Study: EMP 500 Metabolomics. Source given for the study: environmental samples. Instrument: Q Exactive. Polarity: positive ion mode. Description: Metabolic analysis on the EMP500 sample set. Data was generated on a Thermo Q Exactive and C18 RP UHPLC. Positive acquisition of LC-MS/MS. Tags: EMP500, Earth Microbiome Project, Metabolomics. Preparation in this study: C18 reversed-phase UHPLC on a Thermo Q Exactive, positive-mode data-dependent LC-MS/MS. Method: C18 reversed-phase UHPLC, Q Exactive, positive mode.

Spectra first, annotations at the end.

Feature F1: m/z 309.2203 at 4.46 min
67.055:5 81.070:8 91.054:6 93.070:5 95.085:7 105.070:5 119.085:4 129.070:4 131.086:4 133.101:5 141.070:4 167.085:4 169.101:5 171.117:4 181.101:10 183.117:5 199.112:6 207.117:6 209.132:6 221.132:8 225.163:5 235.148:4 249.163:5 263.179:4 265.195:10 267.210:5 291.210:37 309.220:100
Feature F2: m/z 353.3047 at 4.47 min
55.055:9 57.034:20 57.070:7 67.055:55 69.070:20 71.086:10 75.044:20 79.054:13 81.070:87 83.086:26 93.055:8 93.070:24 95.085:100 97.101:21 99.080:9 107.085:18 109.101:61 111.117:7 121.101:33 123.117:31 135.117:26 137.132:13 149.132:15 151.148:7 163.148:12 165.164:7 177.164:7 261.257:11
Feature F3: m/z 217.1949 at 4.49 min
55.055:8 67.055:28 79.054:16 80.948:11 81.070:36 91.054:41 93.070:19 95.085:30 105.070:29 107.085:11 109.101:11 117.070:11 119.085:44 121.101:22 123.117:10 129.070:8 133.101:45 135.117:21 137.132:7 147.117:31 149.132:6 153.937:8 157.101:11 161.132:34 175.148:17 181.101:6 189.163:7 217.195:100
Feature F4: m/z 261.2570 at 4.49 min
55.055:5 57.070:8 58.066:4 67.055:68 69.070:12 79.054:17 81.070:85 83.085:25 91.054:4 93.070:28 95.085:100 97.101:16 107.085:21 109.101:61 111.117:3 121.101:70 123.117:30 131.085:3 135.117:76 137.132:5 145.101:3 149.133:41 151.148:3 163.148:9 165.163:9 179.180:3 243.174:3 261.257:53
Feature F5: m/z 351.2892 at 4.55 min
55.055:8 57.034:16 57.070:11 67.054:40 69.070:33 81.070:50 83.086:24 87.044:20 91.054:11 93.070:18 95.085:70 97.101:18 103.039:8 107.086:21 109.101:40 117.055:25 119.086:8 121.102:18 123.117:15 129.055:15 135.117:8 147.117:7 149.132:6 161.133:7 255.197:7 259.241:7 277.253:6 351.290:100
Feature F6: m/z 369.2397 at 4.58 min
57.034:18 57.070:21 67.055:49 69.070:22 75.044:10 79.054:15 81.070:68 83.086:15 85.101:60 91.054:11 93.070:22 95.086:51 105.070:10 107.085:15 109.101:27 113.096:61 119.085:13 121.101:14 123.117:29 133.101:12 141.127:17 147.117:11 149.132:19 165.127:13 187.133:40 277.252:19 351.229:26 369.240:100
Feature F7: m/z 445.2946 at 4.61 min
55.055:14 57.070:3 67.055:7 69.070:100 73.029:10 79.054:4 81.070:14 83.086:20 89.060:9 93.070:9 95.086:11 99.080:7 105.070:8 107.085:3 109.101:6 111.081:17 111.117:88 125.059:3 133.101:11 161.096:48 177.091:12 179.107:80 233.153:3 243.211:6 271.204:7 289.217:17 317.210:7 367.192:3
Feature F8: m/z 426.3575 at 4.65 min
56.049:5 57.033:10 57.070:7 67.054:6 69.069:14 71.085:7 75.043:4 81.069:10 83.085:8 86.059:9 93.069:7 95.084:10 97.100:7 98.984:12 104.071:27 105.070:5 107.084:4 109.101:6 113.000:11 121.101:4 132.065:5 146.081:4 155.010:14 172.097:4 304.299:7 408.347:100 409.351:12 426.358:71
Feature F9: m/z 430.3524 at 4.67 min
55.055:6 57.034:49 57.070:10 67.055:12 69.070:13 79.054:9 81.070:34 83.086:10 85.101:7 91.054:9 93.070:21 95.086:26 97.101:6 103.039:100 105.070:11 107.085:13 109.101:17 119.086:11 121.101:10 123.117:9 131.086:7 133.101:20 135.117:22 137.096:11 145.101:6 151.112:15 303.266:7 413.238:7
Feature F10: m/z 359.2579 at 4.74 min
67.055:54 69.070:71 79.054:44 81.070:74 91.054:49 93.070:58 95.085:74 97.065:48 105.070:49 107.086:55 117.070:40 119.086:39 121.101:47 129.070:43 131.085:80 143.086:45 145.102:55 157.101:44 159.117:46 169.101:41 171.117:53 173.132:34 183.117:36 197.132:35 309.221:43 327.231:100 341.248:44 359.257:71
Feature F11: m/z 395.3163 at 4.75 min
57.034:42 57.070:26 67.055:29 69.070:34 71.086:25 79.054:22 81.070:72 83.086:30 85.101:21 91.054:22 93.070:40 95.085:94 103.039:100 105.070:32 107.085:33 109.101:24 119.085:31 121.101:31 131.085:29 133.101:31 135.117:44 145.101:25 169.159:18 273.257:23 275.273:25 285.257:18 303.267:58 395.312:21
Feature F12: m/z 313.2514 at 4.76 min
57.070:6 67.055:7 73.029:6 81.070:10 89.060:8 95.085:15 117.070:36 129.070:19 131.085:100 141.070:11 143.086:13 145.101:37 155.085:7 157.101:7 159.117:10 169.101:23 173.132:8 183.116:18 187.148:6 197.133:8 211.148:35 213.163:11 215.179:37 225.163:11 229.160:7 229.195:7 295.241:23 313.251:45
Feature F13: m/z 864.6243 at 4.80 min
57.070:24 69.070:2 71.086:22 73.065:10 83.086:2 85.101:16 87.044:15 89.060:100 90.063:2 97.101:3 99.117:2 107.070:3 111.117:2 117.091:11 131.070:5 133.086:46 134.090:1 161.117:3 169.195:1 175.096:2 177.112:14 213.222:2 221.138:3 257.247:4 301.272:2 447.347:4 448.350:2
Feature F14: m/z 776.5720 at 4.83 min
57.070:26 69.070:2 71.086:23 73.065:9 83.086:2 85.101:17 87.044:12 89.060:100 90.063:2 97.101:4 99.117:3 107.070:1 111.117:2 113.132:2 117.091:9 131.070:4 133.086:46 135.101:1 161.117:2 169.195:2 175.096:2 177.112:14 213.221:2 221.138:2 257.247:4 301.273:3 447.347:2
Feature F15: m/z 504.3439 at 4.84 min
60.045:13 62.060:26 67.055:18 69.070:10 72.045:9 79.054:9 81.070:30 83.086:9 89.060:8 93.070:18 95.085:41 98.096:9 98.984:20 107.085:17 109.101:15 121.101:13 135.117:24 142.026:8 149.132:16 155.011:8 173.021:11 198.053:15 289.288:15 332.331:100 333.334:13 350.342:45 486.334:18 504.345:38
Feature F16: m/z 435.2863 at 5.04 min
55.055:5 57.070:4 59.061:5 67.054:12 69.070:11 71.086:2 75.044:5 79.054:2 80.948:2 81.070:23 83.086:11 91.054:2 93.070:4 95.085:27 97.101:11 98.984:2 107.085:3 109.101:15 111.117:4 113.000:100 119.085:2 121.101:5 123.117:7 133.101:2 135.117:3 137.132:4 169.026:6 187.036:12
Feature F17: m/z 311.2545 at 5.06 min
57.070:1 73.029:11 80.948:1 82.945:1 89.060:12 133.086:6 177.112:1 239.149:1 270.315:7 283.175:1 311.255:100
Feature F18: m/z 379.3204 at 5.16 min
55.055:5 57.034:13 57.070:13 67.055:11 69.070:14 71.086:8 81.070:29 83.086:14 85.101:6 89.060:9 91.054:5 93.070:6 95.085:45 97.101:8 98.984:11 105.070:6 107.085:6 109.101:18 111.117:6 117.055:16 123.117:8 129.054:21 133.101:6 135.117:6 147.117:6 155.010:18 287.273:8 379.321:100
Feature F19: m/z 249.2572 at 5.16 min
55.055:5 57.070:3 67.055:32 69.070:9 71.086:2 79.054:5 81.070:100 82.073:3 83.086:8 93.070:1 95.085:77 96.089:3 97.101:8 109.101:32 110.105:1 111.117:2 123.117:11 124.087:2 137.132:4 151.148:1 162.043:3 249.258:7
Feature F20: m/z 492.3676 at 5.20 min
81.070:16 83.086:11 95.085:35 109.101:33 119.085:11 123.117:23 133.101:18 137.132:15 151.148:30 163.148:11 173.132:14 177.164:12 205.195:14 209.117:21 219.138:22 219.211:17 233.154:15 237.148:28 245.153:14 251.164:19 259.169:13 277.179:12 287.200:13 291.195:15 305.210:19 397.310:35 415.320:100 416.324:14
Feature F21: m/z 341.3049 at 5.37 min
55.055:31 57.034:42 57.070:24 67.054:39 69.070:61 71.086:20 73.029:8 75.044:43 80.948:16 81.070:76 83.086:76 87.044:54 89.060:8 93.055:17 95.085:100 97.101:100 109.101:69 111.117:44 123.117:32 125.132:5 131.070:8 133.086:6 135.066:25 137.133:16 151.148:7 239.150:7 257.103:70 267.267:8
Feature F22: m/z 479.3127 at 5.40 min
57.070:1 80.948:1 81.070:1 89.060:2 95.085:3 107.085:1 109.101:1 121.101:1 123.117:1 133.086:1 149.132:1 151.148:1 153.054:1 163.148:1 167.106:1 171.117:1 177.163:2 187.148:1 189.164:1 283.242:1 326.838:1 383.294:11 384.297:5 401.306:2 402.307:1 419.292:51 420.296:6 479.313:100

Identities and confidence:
F1 (309.2203): The ion is C22H29O+.
Peak assignments: 67.055: C5H7+ | 81.070: C6H9+ | 91.054: C7H7+ | 93.070: C7H9+ | 95.085: C7H11+ | 105.070: C8H9+ | 119.085: C9H11+ | 129.070: C10H9+ | 131.086: C10H11+ | 133.101: C10H13+ | 141.070: C11H9+ | 167.085: C13H11+ | 169.101: C13H13+ | 171.117: C13H15+ | 181.101: C14H13+ | 183.117: C14H15+ | 199.112: C14H15O+ | 207.117: C16H15+ | 209.132: C16H17+ | 221.132: C17H17+ | 225.163: C17H21+ | 235.148: C18H19+ | 249.163: C19H21+ | 263.179: C20H23+ | 265.195: C20H25+ | 267.210: C20H27+ | 291.210: C22H27+ | 309.220: C22H29O+ precursor
F2 (353.3047): The ion is C22H41O3+. Class: Glycerolipids.
Peak assignments: 55.055: C4H7+ | 57.034: C3H5O+ | 57.070: C4H9+ | 67.055: C5H7+ | 69.070: C5H9+ | 71.086: C5H11+ | 75.044: C3H7O2+ | 79.054: C6H7+ | 81.070: C6H9+ | 83.086: C6H11+ | 93.055: C3H9O3+ | 93.070: C7H9+ | 95.085: C7H11+ | 97.101: C7H13+ | 99.080: C6H11O+ | 107.085: C8H11+ | 109.101: C8H13+ | 111.117: C8H15+ | 121.101: C9H13+ | 123.117: C9H15+ | 135.117: C10H15+ | 137.132: C10H17+ | 149.132: C11H17+ | 151.148: C11H19+ | 163.148: C12H19+ | 165.164: C12H21+ | 177.164: C13H21+ | 261.257: C19H33+
F3 (217.1949): The ion is C16H25+.
Peak assignments: 55.055: C4H7+ | 67.055: C5H7+ | 79.054: C6H7+ | 81.070: C6H9+ | 91.054: C7H7+ | 93.070: C7H9+ | 95.085: C7H11+ | 105.070: C8H9+ | 107.085: C8H11+ | 109.101: C8H13+ | 117.070: C9H9+ | 119.085: C9H11+ | 121.101: C9H13+ | 123.117: C9H15+ | 133.101: C10H13+ | 135.117: C10H15+ | 137.132: C10H17+ | 147.117: C11H15+ | 149.132: C11H17+ | 161.132: C12H17+ | 175.148: C13H19+ | 189.163: C14H21+ | 217.195: C16H25+ precursor
F4 (261.2570): The ion is C19H33+.
Peak assignments: 55.055: C4H7+ | 57.070: C4H9+ | 67.055: C5H7+ | 69.070: C5H9+ | 79.054: C6H7+ | 81.070: C6H9+ | 83.085: C6H11+ | 91.054: C7H7+ | 93.070: C7H9+ | 95.085: C7H11+ | 97.101: C7H13+ | 107.085: C8H11+ | 109.101: C8H13+ | 121.101: C9H13+ | 123.117: C9H15+ | 135.117: C10H15+ | 137.132: C10H17+ | 149.133: C11H17+ | 163.148: C12H19+ | 165.163: C12H21+ | 261.257: C19H33+ precursor
F5 (351.2892): The ion is C22H39O3+. Class: Glycerolipids.
Peak assignments: 55.055: C4H7+ | 57.034: C3H5O+ | 57.070: C4H9+ | 67.054: C5H7+ | 69.070: C5H9+ | 81.070: C6H9+ | 83.086: C6H11+ | 87.044: C4H7O2+ | 91.054: C7H7+ | 93.070: C7H9+ | 95.085: C7H11+ | 97.101: C7H13+ | 103.039: C4H7O3+ | 107.086: C8H11+ | 109.101: C8H13+ | 117.055: C5H9O3+ | 119.086: C9H11+ | 121.102: C9H13+ | 123.117: C9H15+ | 129.055: C6H9O3+ | 135.117: C10H15+ | 147.117: C11H15+ | 149.132: C11H17+ | 161.133: C12H17+ | 259.241: C19H31+ | 277.253: C19H33O+ | 351.290: C22H39O3+ precursor
F6 (369.2397): Likely formula C22H34O3 ([M+Na]+, ion C22H34NaO3+).
Peak assignments: 57.034: C3H5O+ | 57.070: C4H9+ | 67.055: C5H7+ | 69.070: C5H9+ | 75.044: C3H7O2+ | 79.054: C6H7+ | 81.070: C6H9+ | 83.086: C6H11+ | 85.101: C6H13+ | 91.054: C7H7+ | 93.070: C7H9+ | 95.086: C7H11+ | 105.070: C8H9+ | 107.085: C8H11+ | 109.101: C8H13+ | 113.096: C7H13O+ | 119.085: C9H11+ | 121.101: C9H13+ | 123.117: C9H15+ | 133.101: C10H13+ | 141.127: C9H17O+ | 147.117: C11H15+ | 149.132: C11H17+ | 165.127: C11H17O+ | 187.133: C10H19O3+ | 277.252: C19H33O+ | 351.229: C22H32NaO2+ | 369.240: C22H34NaO3+ precursor
F7 (445.2946): The ion is C27H41O5+.
Peak assignments: 55.055: C4H7+ | 67.055: C5H7+ | 69.070: C5H9+ | 73.029: C3H5O2+ | 81.070: C6H9+ | 83.086: C6H11+ | 93.070: C7H9+ | 95.086: C7H11+ | 99.080: C6H11O+ | 105.070: C8H9+ | 109.101: C8H13+ | 111.081: C7H11O+ | 111.117: C8H15+ | 133.101: C10H13+ | 161.096: C11H13O+ | 177.091: C11H13O2+ | 179.107: C11H15O2+ | 243.211: C18H27+ | 271.204: C19H27O+ | 289.217: C19H29O2+ | 317.210: C20H29O3+
F8 (426.3575): The ion is C25H48NO4+.
Peak assignments: 56.049: C3H6N+ | 57.033: C3H5O+ | 57.070: C4H9+ | 67.054: C5H7+ | 69.069: C5H9+ | 71.085: C5H11+ | 75.043: C3H7O2+ | 81.069: C6H9+ | 83.085: C6H11+ | 86.059: C4H8NO+ | 104.071: C4H10NO2+ | 105.070: C8H9+ | 109.101: C8H13+ | 132.065: C5H10NO3+ | 146.081: C6H12NO3+ | 172.097: C8H14NO3+ | 304.299: C21H38N+ | 408.347: C25H46NO3+ | 426.358: C25H48NO4+ precursor
F9 (430.3524): Tentative composition C24H48NO5+.
Peak assignments: 55.055: C4H7+ | 57.034: C3H5O+ | 57.070: C4H9+ | 67.055: C5H7+ | 69.070: C5H9+ | 79.054: C6H7+ | 81.070: C6H9+ | 83.086: C6H11+ | 85.101: C6H13+ | 91.054: C7H7+ | 93.070: C7H9+ | 95.086: C7H11+ | 97.101: C7H13+ | 103.039: C4H7O3+ | 105.070: C8H9+ | 107.085: C8H11+ | 109.101: C8H13+ | 119.086: C9H11+ | 121.101: C9H13+ | 123.117: C9H15+ | 131.086: C10H11+ | 133.101: C10H13+ | 135.117: C10H15+ | 137.096: C9H13O+ | 145.101: C11H13+ | 151.112: C10H15O+
F10 (359.2579): The ion is C23H35O3+.
Peak assignments: 67.055: C5H7+ | 69.070: C5H9+ | 79.054: C6H7+ | 81.070: C6H9+ | 91.054: C7H7+ | 93.070: C7H9+ | 95.085: C7H11+ | 97.065: C6H9O+ | 105.070: C8H9+ | 107.086: C8H11+ | 117.070: C9H9+ | 119.086: C9H11+ | 121.101: C9H13+ | 129.070: C10H9+ | 131.085: C10H11+ | 143.086: C11H11+ | 145.102: C11H13+ | 157.101: C12H13+ | 159.117: C12H15+ | 169.101: C13H13+ | 171.117: C13H15+ | 173.132: C13H17+ | 183.117: C14H15+ | 197.132: C15H17+ | 309.221: C22H29O+ | 327.231: C22H31O2+ | 341.248: C23H33O2+ | 359.257: C23H35O3+ precursor
F11 (395.3163): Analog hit: MG 18:3 | [M+H]+ | delta +42.0470 | +C3H6. (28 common, 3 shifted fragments) Likely C24H42O4, observed as [M+H]+. The scaffold is a hypothesis.
Peak assignments: 57.034: C3H5O+ | 57.070: C4H9+ | 67.055: C5H7+ | 69.070: C5H9+ | 79.054: C6H7+ | 81.070: C6H9+ | 83.086: C6H11+ | 91.054: C7H7+ | 93.070: C7H9+ | 95.085: C7H11+ | 105.070: C8H9+ | 107.085: C8H11+ | 109.101: C8H13+ | 119.085: C9H11+ | 121.101: C9H13+ | 131.085: C10H11+ | 133.101: C10H13+ | 135.117: C10H15+ | 145.101: C11H13+ | 275.273: C20H35+ | 285.257: C21H33+ | 303.267: C21H35O+ | 395.312: C24H43O4+ precursor
F12 (313.2514): The ion is C22H33O+.
Peak assignments: 57.070: C4H9+ | 67.055: C5H7+ | 81.070: C6H9+ | 95.085: C7H11+ | 117.070: C9H9+ | 129.070: C10H9+ | 131.085: C10H11+ | 141.070: C11H9+ | 143.086: C11H11+ | 145.101: C11H13+ | 155.085: C12H11+ | 157.101: C12H13+ | 159.117: C12H15+ | 169.101: C13H13+ | 173.132: C13H17+ | 183.116: C14H15+ | 187.148: C14H19+ | 197.133: C15H17+ | 211.148: C16H19+ | 213.163: C16H21+ | 215.179: C16H23+ | 225.163: C17H21+ | 229.195: C17H25+ | 295.241: C22H31+ | 313.251: C22H33O+ precursor
F13 (864.6243): Likely formula C42H86O16 ([M+NH4]+, ion C42H90NO16+). Class: Organooxygen compounds.
Peak assignments: 57.070: C4H9+ | 71.086: C5H11+ | 73.065: C4H9O+ | 85.101: C6H13+ | 87.044: C4H7O2+ | 89.060: C4H9O2+ | 117.091: C6H13O2+ | 131.070: C6H11O3+ | 133.086: C6H13O3+ | 177.112: C8H17O4+ | 257.247: C16H33O2+
Possible structures for C42H86O16 [M+NH4]+ (probability): CCCCCCCCCCCCOCCOCCOCCOCCOCCOCCOCCOCCOCCOCCOCCOCCOCCOCCOCCO (0.30) | none of these (0.70)
F14 (776.5720): Likely formula C38H78O14 ([M+NH4]+, ion C38H82NO14+). Class: Organooxygen compounds.
Peak assignments: 57.070: C4H9+ | 71.086: C5H11+ | 73.065: C4H9O+ | 85.101: C6H13+ | 87.044: C4H7O2+ | 89.060: C4H9O2+ | 117.091: C6H13O2+ | 133.086: C6H13O3+ | 177.112: C8H17O4+ | 257.247: C16H33O2+
Possible structures for C38H78O14 [M+NH4]+ (probability): CCCCCCCCCCCCOCCOCCOCCOCCOCCOCCOCCOCCOCCOCCOCCOCCOCCO (0.47) | none of these (0.53)
F15 (504.3439): Tentative composition C26H51NO6P+. This ion alone may not settle the call.
Peak assignments: 60.045: C2H6NO+ | 62.060: C2H8NO+ | 67.055: C5H7+ | 69.070: C5H9+ | 72.045: C3H6NO+ | 79.054: C6H7+ | 81.070: C6H9+ | 83.086: C6H11+ | 93.070: C7H9+ | 95.085: C7H11+ | 98.096: C6H12N+ | 98.984: H4O4P+ | 107.085: C8H11+ | 109.101: C8H13+ | 121.101: C9H13+ | 135.117: C10H15+ | 142.026: C2H9NO4P+ | 149.132: C11H17+ | 155.011: C3H8O5P+ | 173.021: C3H10O6P+ | 198.053: C5H13NO5P+ | 289.288: C21H37+ | 332.331: C23H42N+ | 350.342: C23H44NO+ | 486.334: C26H49NO5P+ | 504.345: C26H51NO6P+ precursor
F16 (435.2863): The ion is C27H40NaO3+. This ion alone may not settle the call.
Peak assignments: 55.055: C4H7+ | 67.054: C5H7+ | 69.070: C5H9+ | 75.044: C3H7O2+ | 81.070: C6H9+ | 83.086: C6H11+ | 95.085: C7H11+ | 97.101: C7H13+ | 109.101: C8H13+ | 111.117: C8H15+ | 121.101: C9H13+ | 123.117: C9H15+ | 169.026: C9H6NaO2+ | 187.036: C9H8NaO3+
F17 (311.2545): Likely formula C17H36O3 ([M+Na]+, ion C17H36NaO3+). Class: Organooxygen compounds. This ion alone may not settle the call.
Peak assignments: 57.070: C4H9+ | 73.029: C3H5O2+ | 311.255: C17H36NaO3+ precursor
F18 (379.3204): Tentative composition C24H43O3+.
Peak assignments: 55.055: C4H7+ | 57.034: C3H5O+ | 57.070: C4H9+ | 67.055: C5H7+ | 69.070: C5H9+ | 71.086: C5H11+ | 81.070: C6H9+ | 83.086: C6H11+ | 85.101: C6H13+ | 91.054: C7H7+ | 93.070: C7H9+ | 95.085: C7H11+ | 97.101: C7H13+ | 105.070: C8H9+ | 107.085: C8H11+ | 109.101: C8H13+ | 111.117: C8H15+ | 117.055: C5H9O3+ | 123.117: C9H15+ | 129.054: C6H9O3+ | 133.101: C10H13+ | 135.117: C10H15+ | 147.117: C11H15+ | 287.273: C21H35+ | 379.321: C24H43O3+ precursor
F19 (249.2572): The ion is C18H33+.
Peak assignments: 55.055: C4H7+ | 67.055: C5H7+ | 69.070: C5H9+ | 79.054: C6H7+ | 81.070: C6H9+ | 83.086: C6H11+ | 95.085: C7H11+ | 97.101: C7H13+ | 109.101: C8H13+ | 123.117: C9H15+ | 249.258: C18H33+ precursor
F20 (492.3676): The ion is C29H50NO5+.
Peak assignments: 81.070: C6H9+ | 83.086: C6H11+ | 95.085: C7H11+ | 109.101: C8H13+ | 119.085: C9H11+ | 123.117: C9H15+ | 133.101: C10H13+ | 137.132: C10H17+ | 151.148: C11H19+ | 163.148: C12H19+ | 173.132: C13H17+ | 177.164: C13H21+ | 205.195: C15H25+ | 209.117: C12H17O3+ | 219.138: C14H19O2+ | 219.211: C16H27+ | 233.154: C15H21O2+ | 237.148: C14H21O3+ | 245.153: C16H21O2+ | 251.164: C15H23O3+ | 259.169: C17H23O2+ | 277.179: C17H25O3+ | 287.200: C19H27O2+ | 291.195: C18H27O3+ | 305.210: C19H29O3+ | 397.310: C27H41O2+ | 415.320: C27H43O3+
F21 (341.3049): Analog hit: FA 22:1 | [M+H]+ | delta +1.9793 | +O -CH2. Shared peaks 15, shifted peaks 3. That gives C21H40O3 ([M+H]+). The scaffold is a hypothesis.
Peak assignments: 55.055: C4H7+ | 57.034: C3H5O+ | 57.070: C4H9+ | 67.054: C5H7+ | 69.070: C5H9+ | 71.086: C5H11+ | 73.029: C3H5O2+ | 81.070: C6H9+ | 83.086: C6H11+ | 87.044: C4H7O2+ | 95.085: C7H11+ | 97.101: C7H13+ | 109.101: C8H13+ | 111.117: C8H15+ | 123.117: C9H15+ | 125.132: C9H17+ | 137.133: C10H17+ | 151.148: C11H19+
F22 (479.3127): Likely formula C29H44O4 ([M+Na]+, ion C29H44NaO4+).
Peak assignments: 95.085: C7H11+ | 177.163: C13H21+ | 383.294: C26H39O2+ | 401.306: C26H41O3+ | 419.292: C27H40NaO2+ | 479.313: C29H44NaO4+ precursor
